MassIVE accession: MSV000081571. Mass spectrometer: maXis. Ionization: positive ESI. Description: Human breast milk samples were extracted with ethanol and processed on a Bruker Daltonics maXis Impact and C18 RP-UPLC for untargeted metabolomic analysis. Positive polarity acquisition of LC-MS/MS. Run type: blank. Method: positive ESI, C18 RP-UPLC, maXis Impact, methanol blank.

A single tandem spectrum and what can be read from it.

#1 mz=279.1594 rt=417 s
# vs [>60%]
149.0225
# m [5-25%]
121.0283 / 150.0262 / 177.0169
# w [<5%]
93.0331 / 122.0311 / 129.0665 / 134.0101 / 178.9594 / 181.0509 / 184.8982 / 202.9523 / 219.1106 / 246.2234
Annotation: Ion C16H23O4+, likely [M+H]+ of C16H22O4; structure open. Likely class: Benzene and substituted derivatives.
Assigned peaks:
- 121.0283 C7H5O2+ (loss of C9H18O2)
- 149.0225 C8H5O3+ (loss of C8H18O)
